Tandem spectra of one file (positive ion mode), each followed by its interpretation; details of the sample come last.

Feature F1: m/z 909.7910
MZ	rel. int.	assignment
95.088	0.01
101.089	0.05
109.104	0.01
121.104	0.01
135.120	0.01
265.254	0.01	C18H33O+
577.522	0.02	C37H69O4+
579.538	0.01	C37H71O4+
597.487	0.01	C37H66NaO4+
599.504	0.02
601.521	0.01
603.537	0.08	C39H71O4+
605.553	0.11	C39H73O4+
607.570	0.01	C39H75O4+
625.520	0.09	C39H70NaO4+
627.535	0.12
629.551	0.01
631.569	0.02	C41H75O4+
653.551	0.03	C41H74NaO4+
655.564	0.01	C41H76NaO4+
909.792	1.00	C57H106NaO6+ precursor
Ion C57H106NaO6+, likely [M+Na]+ of C57H106O6; structure open. Likely class: Glycerolipids. Confidence 0.97. Elutes at 28.8 min.

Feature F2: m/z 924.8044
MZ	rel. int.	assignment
313.294	0.07
549.531	0.05
577.571	0.32	C42H73+
603.610	0.18	C41H79O2+
625.587	0.34
651.641	0.29
653.747	0.05
889.893	0.05
907.803	1.00	C59H105NO5+•
Ion formula C59H106NO6+; adduct and structure open. Likely class: Glycerolipids. Confidence 0.96. Elutes at 27.7 min.

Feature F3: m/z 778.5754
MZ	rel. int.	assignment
386.236	0.08
598.624	0.05
637.566	0.08
653.656	0.13
654.685	0.04
655.600	0.06
735.520	1.00	C40H75NNaO7P+•
736.158	0.53
[M+Na]+ of PE O-38:3, C43H82NO7P. Another ion of the same compound would help confirm this. Confidence 0.93. Elutes at 23.3 min.

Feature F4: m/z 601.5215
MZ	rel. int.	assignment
93.070	0.12	C7H9+
95.086	0.64	C7H11+
97.102	0.24	C7H13+
105.071	0.03	C8H9+
107.086	0.10	C8H11+
109.102	0.36	C8H13+
111.117	0.12	C8H15+
119.086	0.06	C9H11+
121.102	0.28	C9H13+
123.117	0.21	C9H15+
133.102	0.07	C10H13+
135.117	0.22	C10H15+
137.133	0.12	C10H17+
139.113	0.04
147.118	0.06	C11H15+
149.133	0.14	C11H17+
151.149	0.06	C11H19+
153.128	0.04	C10H17O+
161.133	0.06	C12H17+
163.149	0.06	C12H19+
165.166	0.04
175.150	0.04
177.166	0.04
245.229	0.05
247.242	0.08	C18H31+
263.238	0.11	C18H31O+
265.254	0.22	C18H33O+
601.521	1.00	C39H69O4+ precursor
Ion C39H69O4+, likely [M+H-H2O]+ of C39H70O5; structure open. Likely class: Glycerolipids. Confidence 0.92. Elutes at 15.6 min.

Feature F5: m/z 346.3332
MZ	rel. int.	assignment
117.111	0.04
228.150	0.05
293.237	0.05
328.322	1.00	C20H42NO2+
329.252	0.11
Ion formula C20H44NO3+; adduct and structure open. Confidence 0.93. Elutes at 8.6 min.

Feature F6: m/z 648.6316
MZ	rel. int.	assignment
95.086	0.11	C7H11+
97.093	0.05
109.102	0.06	C8H13+
136.039	0.06
180.102	0.05	C10H14NO2+
198.018	0.06
201.762	0.06
250.254	0.19	C17H32N+
262.254	1.00	C18H32N+
264.270	0.49	C18H34N+
274.887	0.06
280.265	0.30	C18H34NO+
282.280	0.07	C18H36NO+
298.277	0.07
307.018	0.06
447.870	0.07
469.109	0.06
505.772	0.08
564.296	0.06
570.376	0.07
588.397	0.06
630.628	0.10
Fragments are those of a ceramide. Mass fits Cer 42:2;O2, C42H81NO3, as [M+H]+. Elutes at 24.7 min.

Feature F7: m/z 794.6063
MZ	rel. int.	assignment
95.086	0.09	C7H11+
97.102	0.21	C7H13+
109.102	0.07	C8H13+
111.117	0.12	C8H15+
120.967	0.08
125.133	0.04	C9H17+
146.982	0.82	C2H5NaO4P+
164.009	0.13	C2H8NNaO4P+
184.074	1.00
589.558	0.58	C39H73O3+
611.540	0.37
630.557	0.07
652.538	0.10
653.552	0.46
735.533	1.00	C41H77NaO7P+
794.607	0.11	C44H86NNaO7P+ precursor
Ion formula C44H86NNaO7P+; adduct and structure open. Likely class: Glycerophospholipids. Confidence 0.96. Elutes at 21.9 min.

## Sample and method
Organism or sample type: Homo sapiens
Mass spectrometer: LTQ Orbitrap Velos
Preparation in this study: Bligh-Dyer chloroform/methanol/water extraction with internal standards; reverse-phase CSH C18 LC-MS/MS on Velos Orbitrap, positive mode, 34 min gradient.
Sample metadata: treatment: viral protein orf9c plasmid; material: cells; time: 48 h; strain: HEK293T
Study: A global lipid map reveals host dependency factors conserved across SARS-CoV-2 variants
